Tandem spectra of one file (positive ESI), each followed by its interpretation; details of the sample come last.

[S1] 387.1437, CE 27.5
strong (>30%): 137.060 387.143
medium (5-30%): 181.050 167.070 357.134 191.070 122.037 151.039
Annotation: Composition C21H23O7+; not identified further. Estimated probability 1.00.
Peak formulas, by exact mass: 137.060 = C8H9O2+ | 151.039 = C8H7O3+ | 167.070 = C9H11O3+ | 181.050 = C9H9O4+ | 191.070 = C11H11O3+ loss of C10H12O4 | 357.134 = C20H21O6+ loss of CH2O | 387.143 = precursor

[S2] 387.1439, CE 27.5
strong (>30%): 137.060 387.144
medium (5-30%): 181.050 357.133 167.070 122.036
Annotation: Composition C21H23O7+; not identified further. Estimated probability 1.00.
Peak formulas, by exact mass: 137.060 = C8H9O2+ | 167.070 = C9H11O3+ | 181.050 = C9H9O4+ | 357.133 = C20H21O6+ loss of CH2O | 387.144 = precursor

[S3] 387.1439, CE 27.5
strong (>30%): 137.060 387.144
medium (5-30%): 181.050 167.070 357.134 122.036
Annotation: Composition C21H23O7+; not identified further. Estimated probability 1.00.
Peak formulas, by exact mass: 137.060 = C8H9O2+ | 167.070 = C9H11O3+ | 181.050 = C9H9O4+ | 357.134 = C20H21O6+ loss of CH2O | 387.144 = precursor

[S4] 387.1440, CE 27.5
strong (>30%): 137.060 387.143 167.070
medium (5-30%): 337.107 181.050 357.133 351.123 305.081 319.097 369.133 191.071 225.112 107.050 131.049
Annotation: Formula only (level 4): C21H22O7, [M+H]+.
Peak formulas, by exact mass: 107.050 = C7H7O+ | 131.049 = C9H7O+ | 137.060 = C8H9O2+ | 167.070 = C9H11O3+ | 181.050 = C9H9O4+ | 191.071 = C11H11O3+ loss of C10H12O4 | 225.112 = C12H17O4+ loss of C9H6O3 | 305.081 = C19H13O4+ loss of C2H10O3 | 319.097 = C20H15O4+ loss of CH8O3 | 337.107 = C20H17O5+ loss of CH6O2 | 351.123 = C21H19O5+ loss of 2 H2O | 357.133 = C20H21O6+ loss of CH2O | 369.133 = C21H21O6+ loss of H2O | 387.143 = precursor

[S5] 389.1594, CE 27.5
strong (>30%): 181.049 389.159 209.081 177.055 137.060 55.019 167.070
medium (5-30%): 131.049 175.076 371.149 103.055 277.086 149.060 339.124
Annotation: Ion C21H25O7+, likely [M+H]+ of C21H24O7; structure open. Estimated probability 0.75.
Candidates for C21H24O7 [M+H]+, with the chance of each: Medioresil, COc1cc(C2OCC3C(c4cc(OC)c(O)c(OC)c4)OCC23)ccc1O, p=0.12 | COc1cc(CC2COCC2C(=O)c2cc(OC)c(O)c(OC)c2)ccc1O (in silico), p=0.11 | none of these, p=0.77
Peak formulas, by exact mass: 55.019 = C3H3O+ | 103.055 = C8H7+ | 131.049 = C9H7O+ | 137.060 = C8H9O2+ | 149.060 = C9H9O2+ | 167.070 = C9H11O3+ | 175.076 = C11H11O2+ | 177.055 = C10H9O3+ | 181.049 = C9H9O4+ | 209.081 = C11H13O4+ loss of C10H12O3 | 277.086 = C18H13O3+ loss of C3H12O4 | 339.124 = C20H19O5+ loss of CH6O2 | 371.149 = C21H23O6+ loss of H2O | 389.159 = precursor

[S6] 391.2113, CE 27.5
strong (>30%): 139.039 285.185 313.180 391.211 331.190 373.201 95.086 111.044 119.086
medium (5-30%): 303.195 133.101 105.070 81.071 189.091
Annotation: Composition C22H31O6+; not identified further. Estimated probability 1.00.
Peak formulas, by exact mass: 81.071 = C6H9+ | 95.086 = C7H11+ | 105.070 = C8H9+ | 111.044 = C6H7O2+ | 119.086 = C9H11+ | 133.101 = C10H13+ | 139.039 = C7H7O3+ | 189.091 = C12H13O2+ | 285.185 = C19H25O2+ loss of C3H6O4 | 303.195 = C19H27O3+ loss of C3H4O3 | 313.180 = C20H25O3+ loss of C2H6O3 | 331.190 = C20H27O4+ loss of C2H4O2 | 373.201 = C22H29O5+ loss of H2O | 391.211 = precursor

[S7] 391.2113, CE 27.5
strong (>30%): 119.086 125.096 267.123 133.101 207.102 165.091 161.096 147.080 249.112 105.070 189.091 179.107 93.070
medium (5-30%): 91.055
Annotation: Composition C22H31O6+; not identified further. Estimated probability 1.00.
Peak formulas, by exact mass: 91.055 = C7H7+ | 93.070 = C7H9+ | 105.070 = C8H9+ | 119.086 = C9H11+ | 125.096 = C8H13O+ | 133.101 = C10H13+ | 147.080 = C10H11O+ | 161.096 = C11H13O+ | 165.091 = C10H13O2+ | 179.107 = C11H15O2+ | 189.091 = C12H13O2+ | 207.102 = C12H15O3+ loss of C10H16O3 | 249.112 = C14H17O4+ loss of C8H14O2 | 267.123 = C14H19O5+ loss of C8H12O

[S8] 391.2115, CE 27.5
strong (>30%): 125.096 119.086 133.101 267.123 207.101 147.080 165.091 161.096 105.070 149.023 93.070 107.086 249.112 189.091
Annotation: Composition C22H31O6+; not identified further. Estimated probability 1.00.
Peak formulas, by exact mass: 93.070 = C7H9+ | 105.070 = C8H9+ | 107.086 = C8H11+ | 119.086 = C9H11+ | 125.096 = C8H13O+ | 133.101 = C10H13+ | 147.080 = C10H11O+ | 149.023 = C8H5O3+ | 161.096 = C11H13O+ | 165.091 = C10H13O2+ | 189.091 = C12H13O2+ | 207.101 = C12H15O3+ loss of C10H16O3 | 249.112 = C14H17O4+ loss of C8H14O2 | 267.123 = C14H19O5+ loss of C8H12O

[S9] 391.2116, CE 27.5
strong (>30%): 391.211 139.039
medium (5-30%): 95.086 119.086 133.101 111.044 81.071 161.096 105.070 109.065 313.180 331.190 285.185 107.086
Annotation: Composition C22H31O6+; not identified further. Estimated probability 1.00.
Peak formulas, by exact mass: 81.071 = C6H9+ | 95.086 = C7H11+ | 105.070 = C8H9+ | 107.086 = C8H11+ | 109.065 = C7H9O+ | 111.044 = C6H7O2+ | 119.086 = C9H11+ | 133.101 = C10H13+ | 139.039 = C7H7O3+ | 161.096 = C11H13O+ | 285.185 = C19H25O2+ loss of C3H6O4 | 313.180 = C20H25O3+ loss of C2H6O3 | 331.190 = C20H27O4+ loss of C2H4O2 | 391.211 = precursor

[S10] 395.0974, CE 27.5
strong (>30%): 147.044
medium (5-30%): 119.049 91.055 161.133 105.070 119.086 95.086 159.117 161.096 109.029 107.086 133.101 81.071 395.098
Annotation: Ion formula probably C18H19O10+. Estimated probability 0.85.
Peak formulas, by exact mass: 81.071 = C6H9+ | 91.055 = C7H7+ | 95.086 = C7H11+ | 105.070 = C8H9+ | 107.086 = C8H11+ | 109.029 = C6H5O2+ | 119.049 = C8H7O+ | 119.086 = C9H11+ | 133.101 = C10H13+ | 147.044 = C9H7O2+ | 159.117 = C12H15+ | 161.096 = C11H13O+ | 395.098 = precursor

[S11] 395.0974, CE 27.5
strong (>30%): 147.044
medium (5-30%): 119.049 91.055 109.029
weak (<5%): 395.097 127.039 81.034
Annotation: Ion formula probably C18H19O10+. Estimated probability 0.85.
Peak formulas, by exact mass: 81.034 = C5H5O+ | 91.055 = C7H7+ | 109.029 = C6H5O2+ | 119.049 = C8H7O+ | 127.039 = C6H7O3+ | 147.044 = C9H7O2+ | 395.097 = precursor

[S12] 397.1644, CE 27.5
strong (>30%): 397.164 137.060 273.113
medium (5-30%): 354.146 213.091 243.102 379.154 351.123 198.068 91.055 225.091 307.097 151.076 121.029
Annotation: Composition C23H25O6+; not identified further. Estimated probability 0.98.
Peak formulas, by exact mass: 91.055 = C7H7+ | 121.029 = C7H5O2+ | 137.060 = C8H9O2+ | 151.076 = C9H11O2+ | 198.068 = C13H10O2+• | 213.091 = C14H13O2+ loss of C9H12O4 | 225.091 = C15H13O2+ loss of C8H12O4 | 243.102 = C15H15O3+ loss of C8H10O3 | 273.113 = C16H17O4+ loss of C7H8O2 | 307.097 = C19H15O4+ loss of C4H10O2 | 351.123 = C21H19O5+ loss of C2H6O | 379.154 = C23H23O5+ loss of H2O | 397.164 = precursor

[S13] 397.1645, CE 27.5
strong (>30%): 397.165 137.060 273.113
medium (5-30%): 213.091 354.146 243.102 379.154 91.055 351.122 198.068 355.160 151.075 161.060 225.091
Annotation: Composition C23H25O6+; not identified further. Estimated probability 0.98.
Peak formulas, by exact mass: 91.055 = C7H7+ | 137.060 = C8H9O2+ | 151.075 = C9H11O2+ | 161.060 = C10H9O2+ | 198.068 = C13H10O2+• | 213.091 = C14H13O2+ loss of C9H12O4 | 225.091 = C15H13O2+ loss of C8H12O4 | 243.102 = C15H15O3+ loss of C8H10O3 | 273.113 = C16H17O4+ loss of C7H8O2 | 354.146 = C21H22O5+• | 379.154 = C23H23O5+ loss of H2O | 397.165 = precursor

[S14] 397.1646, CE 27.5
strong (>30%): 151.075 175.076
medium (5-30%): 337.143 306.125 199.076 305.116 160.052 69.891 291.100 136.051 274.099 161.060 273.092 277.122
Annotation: Composition C23H25O6+; not identified further. Estimated probability 0.99.
Peak formulas, by exact mass: 136.051 = C8H8O2+• | 151.075 = C9H11O2+ | 160.052 = C10H8O2+• | 161.060 = C10H9O2+ | 175.076 = C11H11O2+ | 199.076 = C13H11O2+ loss of C10H14O4 | 274.099 = C19H14O2+• | 277.122 = C19H17O2+ loss of C4H8O4 | 306.125 = C20H18O3+• | 337.143 = C21H21O4+ loss of C2H4O2

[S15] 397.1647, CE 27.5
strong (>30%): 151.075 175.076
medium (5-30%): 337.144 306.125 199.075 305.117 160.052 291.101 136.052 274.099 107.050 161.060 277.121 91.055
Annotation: Composition C23H25O6+; not identified further. Estimated probability 0.99.
Peak formulas, by exact mass: 91.055 = C7H7+ | 107.050 = C7H7O+ | 136.052 = C8H8O2+• | 151.075 = C9H11O2+ | 160.052 = C10H8O2+• | 161.060 = C10H9O2+ | 175.076 = C11H11O2+ | 199.075 = C13H11O2+ loss of C10H14O4 | 274.099 = C19H14O2+• | 291.101 = C19H15O3+ loss of C4H10O3 | 305.117 = C20H17O3+ loss of C3H8O3 | 306.125 = C20H18O3+• | 337.144 = C21H21O4+ loss of C2H4O2

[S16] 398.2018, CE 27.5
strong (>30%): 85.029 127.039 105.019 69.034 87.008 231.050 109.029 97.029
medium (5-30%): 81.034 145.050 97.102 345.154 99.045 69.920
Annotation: Ion C16H32NO10+, likely [M+NH4]+ of C16H28O10; structure open. Estimated probability 0.95.
Peak formulas, by exact mass: 69.034 = C4H5O+ | 81.034 = C5H5O+ | 85.029 = C4H5O2+ | 87.008 = C3H3O3+ | 97.029 = C5H5O2+ | 97.102 = C7H13+ | 99.045 = C5H7O2+ | 105.019 = C3H5O4+ | 109.029 = C6H5O2+ | 127.039 = C6H7O3+ | 145.050 = C6H9O4+ | 345.154 = C16H25O8+ loss of 2 H2O + NH3

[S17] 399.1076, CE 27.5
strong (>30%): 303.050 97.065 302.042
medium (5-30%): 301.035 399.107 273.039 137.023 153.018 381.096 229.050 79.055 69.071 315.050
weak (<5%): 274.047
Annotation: Composition C21H19O8+; not identified further. Class: Flavonoids. Estimated probability 0.99.
Peak formulas, by exact mass: 69.071 = C5H9+ | 79.055 = C6H7+ | 97.065 = C6H9O+ | 137.023 = C7H5O3+ | 153.018 = C7H5O4+ | 229.050 = C13H9O4+ loss of C8H10O4 | 273.039 = C14H9O6+ loss of C7H10O2 | 301.035 = C15H9O7+ loss of C6H10O | 302.042 = C15H10O7+• | 303.050 = C15H11O7+ loss of C6H8O | 315.050 = C16H11O7+ loss of C5H8O | 399.107 = precursor

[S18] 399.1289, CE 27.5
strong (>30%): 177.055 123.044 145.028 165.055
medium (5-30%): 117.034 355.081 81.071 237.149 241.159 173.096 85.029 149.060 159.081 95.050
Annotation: Ion C18H23O10+, likely [M+H]+ of C18H22O10; structure open. Estimated probability 0.79.
Peak formulas, by exact mass: 81.071 = C6H9+ | 85.029 = C4H5O2+ | 95.050 = C6H7O+ | 117.034 = C8H5O+ | 123.044 = C7H7O2+ | 145.028 = C9H5O2+ | 149.060 = C9H9O2+ | 159.081 = C11H11O+ | 165.055 = C9H9O3+ | 173.096 = C12H13O+ | 177.055 = C10H9O3+ | 237.149 = C14H21O3+ loss of C4H2O7

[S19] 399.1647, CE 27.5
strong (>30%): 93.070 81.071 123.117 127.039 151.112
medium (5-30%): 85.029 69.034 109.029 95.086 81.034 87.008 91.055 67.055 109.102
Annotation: Composition C19H27O9+; not identified further. Estimated probability 0.96.
Peak formulas, by exact mass: 67.055 = C5H7+ | 69.034 = C4H5O+ | 81.034 = C5H5O+ | 81.071 = C6H9+ | 85.029 = C4H5O2+ | 87.008 = C3H3O3+ | 91.055 = C7H7+ | 93.070 = C7H9+ | 95.086 = C7H11+ | 109.029 = C6H5O2+ | 109.102 = C8H13+ | 123.117 = C9H15+ | 127.039 = C6H7O3+ | 151.112 = C10H15O+

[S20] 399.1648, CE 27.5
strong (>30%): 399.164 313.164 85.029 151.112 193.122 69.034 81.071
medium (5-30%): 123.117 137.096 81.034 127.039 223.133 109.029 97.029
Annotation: Composition C19H27O9+; not identified further. Estimated probability 0.96.
Peak formulas, by exact mass: 69.034 = C4H5O+ | 81.034 = C5H5O+ | 81.071 = C6H9+ | 85.029 = C4H5O2+ | 97.029 = C5H5O2+ | 109.029 = C6H5O2+ | 123.117 = C9H15+ | 127.039 = C6H7O3+ | 137.096 = C9H13O+ | 151.112 = C10H15O+ | 193.122 = C12H17O2+ | 223.133 = C13H19O3+ loss of C6H8O6 | 313.164 = C16H25O6+ loss of C3H2O3 | 399.164 = precursor

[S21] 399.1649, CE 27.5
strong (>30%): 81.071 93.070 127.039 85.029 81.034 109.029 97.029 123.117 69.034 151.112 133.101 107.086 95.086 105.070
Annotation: Formula C19H26O9 ([M+H]+), rings plus double bonds: 7. No structure assigned.
Peak formulas, by exact mass: 69.034 = C4H5O+ | 81.034 = C5H5O+ | 81.071 = C6H9+ | 85.029 = C4H5O2+ | 93.070 = C7H9+ | 95.086 = C7H11+ | 97.029 = C5H5O2+ | 105.070 = C8H9+ | 107.086 = C8H11+ | 109.029 = C6H5O2+ | 123.117 = C9H15+ | 127.039 = C6H7O3+ | 133.101 = C10H13+ | 151.112 = C10H15O+

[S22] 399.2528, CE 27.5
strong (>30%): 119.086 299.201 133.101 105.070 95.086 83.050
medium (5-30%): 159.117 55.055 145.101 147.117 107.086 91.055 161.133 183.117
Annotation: Composition C25H35O4+; not identified further. Class: Prenol lipids. Estimated probability 1.00.
Peak formulas, by exact mass: 55.055 = C4H7+ | 83.050 = C5H7O+ | 91.055 = C7H7+ | 95.086 = C7H11+ | 105.070 = C8H9+ | 107.086 = C8H11+ | 119.086 = C9H11+ | 133.101 = C10H13+ | 145.101 = C11H13+ | 147.117 = C11H15+ | 159.117 = C12H15+ | 161.133 = C12H17+ | 183.117 = C14H15+ | 299.201 = C20H27O2+ loss of C5H8O2

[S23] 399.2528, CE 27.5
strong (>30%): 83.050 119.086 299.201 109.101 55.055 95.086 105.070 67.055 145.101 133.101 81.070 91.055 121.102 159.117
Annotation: Composition C25H35O4+; not identified further. Estimated probability 1.00.
Peak formulas, by exact mass: 55.055 = C4H7+ | 67.055 = C5H7+ | 81.070 = C6H9+ | 83.050 = C5H7O+ | 91.055 = C7H7+ | 95.086 = C7H11+ | 105.070 = C8H9+ | 109.101 = C8H13+ | 119.086 = C9H11+ | 121.102 = C9H13+ | 133.101 = C10H13+ | 145.101 = C11H13+ | 159.117 = C12H15+ | 299.201 = C20H27O2+ loss of C5H8O2

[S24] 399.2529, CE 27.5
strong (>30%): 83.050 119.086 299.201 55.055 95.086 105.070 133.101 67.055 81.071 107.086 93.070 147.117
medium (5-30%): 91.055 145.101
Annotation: Composition C25H35O4+; not identified further. Estimated probability 1.00.
Peak formulas, by exact mass: 55.055 = C4H7+ | 67.055 = C5H7+ | 81.071 = C6H9+ | 83.050 = C5H7O+ | 91.055 = C7H7+ | 93.070 = C7H9+ | 95.086 = C7H11+ | 105.070 = C8H9+ | 107.086 = C8H11+ | 119.086 = C9H11+ | 133.101 = C10H13+ | 145.101 = C11H13+ | 147.117 = C11H15+ | 299.201 = C20H27O2+ loss of C5H8O2

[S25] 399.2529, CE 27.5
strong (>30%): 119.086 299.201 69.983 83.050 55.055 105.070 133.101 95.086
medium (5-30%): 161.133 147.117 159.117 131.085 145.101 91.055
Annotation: Composition C25H35O4+; not identified further. Class: Prenol lipids. Estimated probability 1.00.
Peak formulas, by exact mass: 55.055 = C4H7+ | 83.050 = C5H7O+ | 91.055 = C7H7+ | 95.086 = C7H11+ | 105.070 = C8H9+ | 119.086 = C9H11+ | 131.085 = C10H11+ | 133.101 = C10H13+ | 145.101 = C11H13+ | 147.117 = C11H15+ | 159.117 = C12H15+ | 161.133 = C12H17+ | 299.201 = C20H27O2+ loss of C5H8O2

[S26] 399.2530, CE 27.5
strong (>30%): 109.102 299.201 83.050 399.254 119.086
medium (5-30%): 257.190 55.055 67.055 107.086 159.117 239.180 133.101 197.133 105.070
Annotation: Composition C25H35O4+; not identified further. Estimated probability 1.00.
Candidates for C25H36O5 [M+H-H2O]+, with the chance of each: vibsanin B, CC(C)=CCCC1(C)C=CC(OC(=O)C=C(C)C)C(C)(O)C=CC(=O)C(CO)=CC1, p=0.07 | CC=C(C)C(=O)OC1C(C)=CC23C(=O)C(C=C(C)C(O)C12O)C(C)(C)C(C)CC3C, p=0.03 | none of these, p=0.90
Peak formulas, by exact mass: 55.055 = C4H7+ | 67.055 = C5H7+ | 83.050 = C5H7O+ | 105.070 = C8H9+ | 107.086 = C8H11+ | 109.102 = C8H13+ | 119.086 = C9H11+ | 133.101 = C10H13+ | 159.117 = C12H15+ | 197.133 = C15H17+ | 239.180 = C18H23+ loss of C7H12O4 | 257.190 = C18H25O+ loss of C7H10O3 | 299.201 = C20H27O2+ loss of C5H8O2 | 399.254 = precursor

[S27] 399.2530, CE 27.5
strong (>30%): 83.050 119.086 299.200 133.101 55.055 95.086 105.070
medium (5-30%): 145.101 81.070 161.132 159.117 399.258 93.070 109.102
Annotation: Composition C25H35O4+; not identified further. Estimated probability 1.00.
Peak formulas, by exact mass: 55.055 = C4H7+ | 81.070 = C6H9+ | 83.050 = C5H7O+ | 93.070 = C7H9+ | 95.086 = C7H11+ | 105.070 = C8H9+ | 109.102 = C8H13+ | 119.086 = C9H11+ | 133.101 = C10H13+ | 145.101 = C11H13+ | 159.117 = C12H15+ | 161.132 = C12H17+ | 399.258 = precursor

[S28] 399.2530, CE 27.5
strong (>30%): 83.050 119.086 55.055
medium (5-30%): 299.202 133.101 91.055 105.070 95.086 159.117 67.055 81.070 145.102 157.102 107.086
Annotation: Composition C25H35O4+; not identified further. Estimated probability 1.00.
Peak formulas, by exact mass: 55.055 = C4H7+ | 67.055 = C5H7+ | 81.070 = C6H9+ | 83.050 = C5H7O+ | 91.055 = C7H7+ | 95.086 = C7H11+ | 105.070 = C8H9+ | 107.086 = C8H11+ | 119.086 = C9H11+ | 133.101 = C10H13+ | 145.102 = C11H13+ | 157.102 = C12H13+ | 159.117 = C12H15+ | 299.202 = C20H27O2+ loss of C5H8O2

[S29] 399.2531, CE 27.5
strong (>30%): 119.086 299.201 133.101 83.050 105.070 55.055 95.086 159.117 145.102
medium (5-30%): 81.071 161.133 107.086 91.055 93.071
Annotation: Composition C25H35O4+; not identified further. Estimated probability 1.00.
Peak formulas, by exact mass: 55.055 = C4H7+ | 81.071 = C6H9+ | 83.050 = C5H7O+ | 91.055 = C7H7+ | 93.071 = C7H9+ | 95.086 = C7H11+ | 105.070 = C8H9+ | 107.086 = C8H11+ | 119.086 = C9H11+ | 133.101 = C10H13+ | 145.102 = C11H13+ | 159.117 = C12H15+ | 161.133 = C12H17+ | 299.201 = C20H27O2+ loss of C5H8O2

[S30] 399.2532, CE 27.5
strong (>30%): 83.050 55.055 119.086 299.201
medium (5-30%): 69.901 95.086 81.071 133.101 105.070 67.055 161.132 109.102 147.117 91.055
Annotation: Composition C25H35O4+; not identified further. Estimated probability 1.00.
Peak formulas, by exact mass: 55.055 = C4H7+ | 67.055 = C5H7+ | 81.071 = C6H9+ | 83.050 = C5H7O+ | 91.055 = C7H7+ | 95.086 = C7H11+ | 105.070 = C8H9+ | 109.102 = C8H13+ | 119.086 = C9H11+ | 133.101 = C10H13+ | 147.117 = C11H15+ | 161.132 = C12H17+ | 299.201 = C20H27O2+ loss of C5H8O2

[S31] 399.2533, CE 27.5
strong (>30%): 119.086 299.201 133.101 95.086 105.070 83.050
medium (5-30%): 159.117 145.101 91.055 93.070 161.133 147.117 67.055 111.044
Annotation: Composition C25H35O4+; not identified further. Estimated probability 1.00.
Peak formulas, by exact mass: 67.055 = C5H7+ | 83.050 = C5H7O+ | 91.055 = C7H7+ | 93.070 = C7H9+ | 95.086 = C7H11+ | 105.070 = C8H9+ | 111.044 = C6H7O2+ | 119.086 = C9H11+ | 133.101 = C10H13+ | 145.101 = C11H13+ | 147.117 = C11H15+ | 159.117 = C12H15+ | 161.133 = C12H17+ | 299.201 = C20H27O2+ loss of C5H8O2

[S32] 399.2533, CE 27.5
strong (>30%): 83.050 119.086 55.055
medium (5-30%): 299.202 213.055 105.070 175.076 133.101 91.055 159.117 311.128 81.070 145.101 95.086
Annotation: Composition C25H35O4+; not identified further. Estimated probability 1.00.
Peak formulas, by exact mass: 55.055 = C4H7+ | 81.070 = C6H9+ | 83.050 = C5H7O+ | 91.055 = C7H7+ | 95.086 = C7H11+ | 105.070 = C8H9+ | 119.086 = C9H11+ | 133.101 = C10H13+ | 145.101 = C11H13+ | 159.117 = C12H15+ | 175.076 = C11H11O2+ | 213.055 = C13H9O3+ loss of C12H26O | 299.202 = C20H27O2+ loss of C5H8O2

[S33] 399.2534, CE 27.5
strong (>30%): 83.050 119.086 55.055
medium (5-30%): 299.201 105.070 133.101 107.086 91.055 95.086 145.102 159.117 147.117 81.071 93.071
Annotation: Composition C25H35O4+; not identified further. Estimated probability 1.00.
Peak formulas, by exact mass: 55.055 = C4H7+ | 81.071 = C6H9+ | 83.050 = C5H7O+ | 91.055 = C7H7+ | 93.071 = C7H9+ | 95.086 = C7H11+ | 105.070 = C8H9+ | 107.086 = C8H11+ | 119.086 = C9H11+ | 133.101 = C10H13+ | 145.102 = C11H13+ | 147.117 = C11H15+ | 159.117 = C12H15+ | 299.201 = C20H27O2+ loss of C5H8O2

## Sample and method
Study organism: Solidago canadensis
MS platform: Q Exactive
Study: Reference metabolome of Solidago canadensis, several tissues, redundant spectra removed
